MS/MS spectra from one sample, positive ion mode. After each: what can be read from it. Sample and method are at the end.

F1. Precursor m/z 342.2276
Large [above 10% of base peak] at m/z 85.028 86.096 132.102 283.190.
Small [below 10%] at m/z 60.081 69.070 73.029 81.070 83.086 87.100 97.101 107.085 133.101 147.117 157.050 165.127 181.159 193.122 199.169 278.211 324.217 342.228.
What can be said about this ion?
Lipid: CAR 11:2;O (C18H31NO5, [M+H]+). Retention time: 5.5 min.
Fragment ions: 60.081 C3H10N+; 85.028 C4H5O2+; 86.096 C5H12N+; 132.102 C6H14NO2+; 147.117 C11H15+ (loss of C7H17NO5); 181.159 C12H21O+ (loss of C6H11NO4); 193.122 C12H17O2+ (loss of C6H15NO3); 278.211 C17H28NO2+ (loss of CH2O2 + H2O); 283.190 C16H27O4+ (loss of C2H5NO); 342.228 C18H32NO5+ precursor

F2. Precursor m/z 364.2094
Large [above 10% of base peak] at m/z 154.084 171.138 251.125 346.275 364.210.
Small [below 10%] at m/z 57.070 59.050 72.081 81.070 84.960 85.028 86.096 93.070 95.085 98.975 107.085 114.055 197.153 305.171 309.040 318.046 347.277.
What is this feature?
Ion C18H31NNaO5+, likely [M+Na]+ of C18H31NO5; structure open. Class: Carboxylic acids and derivatives. (p = 0.96). Retention time: 5.5 min.
Fragment ions: 57.070 C4H9+; 59.050 C3H7O+; 72.081 C4H10N+; 81.070 C6H9+; 85.028 C4H5O2+; 86.096 C5H12N+; 93.070 C7H9+; 95.085 C7H11+; 107.085 C8H11+; 114.055 C5H8NO2+; 154.084 C6H13NNaO2+; 171.138 C10H19O2+ (loss of C8H12NNaO3); 197.153 C12H21O2+ (loss of C6H10NNaO3); 251.125 C12H20NaO4+ (loss of C6H11NO); 305.171 C16H26NaO4+ (loss of C2H5NO); 364.210 C18H31NNaO5+ precursor

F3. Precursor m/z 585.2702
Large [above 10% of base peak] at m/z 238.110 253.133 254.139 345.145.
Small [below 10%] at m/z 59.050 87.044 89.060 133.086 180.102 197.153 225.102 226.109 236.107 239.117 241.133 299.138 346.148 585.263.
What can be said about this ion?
Ion C33H37N4O6+, likely [M+H]+ of C33H36N4O6; structure open. Class: Tetrapyrroles and derivatives. (p = 0.96). Retention time: 5.5 min.
Fragment ions: 197.153 C12H21O2+; 225.102 C14H13N2O+; 238.110 C15H14N2O+•; 239.117 C15H15N2O+; 241.133 C15H17N2O+; 253.133 C16H17N2O+; 345.145 C18H21N2O5+
Structure candidates for C33H36N4O6 [M+H]+, most likely first: C=CC1=C(C)C(=Cc2[nH]c(Cc3[nH]c(C=C4NC(=O)C(C)=C4CCC(=O)O)c(CCC(=O)O)c3C)c(C)c2C=C)NC1=O 0.07; C=CC1=C(C)C(=O)NC1=Cc1[nH]c(Cc2[nH]c(C=C3NC(=O)C(C)=C3CCC(=O)O)c(CCC(=O)O)c2C)c(C)c1C=C 0.06; C=CC1=C(C)C(=O)NC1=Cc1[nH]c(Cc2[nH]c(C=C3NC(=O)C(C)=C3CCC(=O)O)c(CCC(=O)O)c2C)c(C=C)c1C 0.05; something else 0.82

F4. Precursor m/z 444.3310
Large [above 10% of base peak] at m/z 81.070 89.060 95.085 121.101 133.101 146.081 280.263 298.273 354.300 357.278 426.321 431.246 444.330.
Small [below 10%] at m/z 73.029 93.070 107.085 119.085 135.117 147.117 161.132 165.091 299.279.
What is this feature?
Ion formula probably C24H46NO6+. (p = 0.61). Retention time: 5.6 min.
Fragment ions: 73.029 C3H5O2+; 81.070 C6H9+; 93.070 C7H9+; 95.085 C7H11+; 107.085 C8H11+; 119.085 C9H11+; 121.101 C9H13+; 135.117 C10H15+; 146.081 C6H12NO3+; 147.117 C11H15+; 161.132 C12H17+; 165.091 C10H13O2+; 280.263 C18H34NO+ (loss of C6H12O5); 298.273 C18H36NO2+ (loss of C6H10O4); 354.300 C21H40NO3+ (loss of C3H6O3); 426.321 C24H44NO5+ (loss of H2O); 444.330 C24H46NO6+ precursor

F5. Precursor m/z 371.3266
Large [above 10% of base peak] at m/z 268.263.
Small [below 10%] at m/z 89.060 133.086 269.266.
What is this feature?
The ion is C21H43N2O3+. (p = 0.99). Retention time: 5.7 min.
Fragment ions: 268.263 C17H34NO+ (loss of C4H9NO2)

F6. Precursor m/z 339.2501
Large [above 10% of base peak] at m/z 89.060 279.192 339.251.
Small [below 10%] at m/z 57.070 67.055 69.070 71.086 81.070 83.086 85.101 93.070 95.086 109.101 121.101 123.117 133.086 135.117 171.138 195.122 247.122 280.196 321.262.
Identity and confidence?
Ion C18H36NaO4+, likely [M+Na]+ of C18H36O4; structure open. (p = 0.92). Retention time: 5.8 min.
Fragment ions: 57.070 C4H9+; 67.055 C5H7+; 69.070 C5H9+; 71.086 C5H11+; 81.070 C6H9+; 83.086 C6H11+; 85.101 C6H13+; 93.070 C7H9+; 95.086 C7H11+; 109.101 C8H13+; 121.101 C9H13+; 123.117 C9H15+; 135.117 C10H15+; 171.138 C10H19O2+ (loss of C8H17NaO2); 279.192 C15H28NaO3+ (loss of C3H8O); 339.251 C18H36NaO4+ precursor

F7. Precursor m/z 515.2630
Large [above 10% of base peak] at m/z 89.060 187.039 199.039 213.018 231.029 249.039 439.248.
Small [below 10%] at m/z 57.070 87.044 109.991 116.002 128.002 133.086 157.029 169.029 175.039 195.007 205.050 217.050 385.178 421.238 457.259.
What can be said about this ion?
Level 4: C29H39O8+. Retention time: 6.2 min.
Fragment ions: 57.070 C4H9+; 187.039 C11H7O3+; 199.039 C12H7O3+; 205.050 C11H9O4+; 217.050 C12H9O4+; 231.029 C12H7O5+; 249.039 C12H9O6+; 385.178 C26H25O3+ (loss of C3H14O5); 421.238 C27H33O4+ (loss of C2H6O4); 439.248 C27H35O5+ (loss of C2H4O3); 457.259 C27H37O6+ (loss of C2H2O2)

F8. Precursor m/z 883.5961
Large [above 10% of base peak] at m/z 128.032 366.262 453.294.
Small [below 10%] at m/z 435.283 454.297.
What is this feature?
Ion C44H84N4NaO12+, likely [2M+Na]+ of C22H42N2O6; structure open. Class: Carboxylic acids and derivatives. Another ion of the same compound would help confirm this. (p = 0.91). Retention time: 6.2 min.
Fragment ions: 128.032 C3H7NNaO3+; 366.262 C19H37NNaO4+

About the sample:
Source: Homo sapiens
Mass spectrometer: Q Exactive
Study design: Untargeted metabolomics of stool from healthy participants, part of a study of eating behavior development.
Extract: ethanol-water (9:1)
Clinical group: healthy
Method: C18 RP-UHPLC, Q Exactive, positive mode
Material: stool
Study: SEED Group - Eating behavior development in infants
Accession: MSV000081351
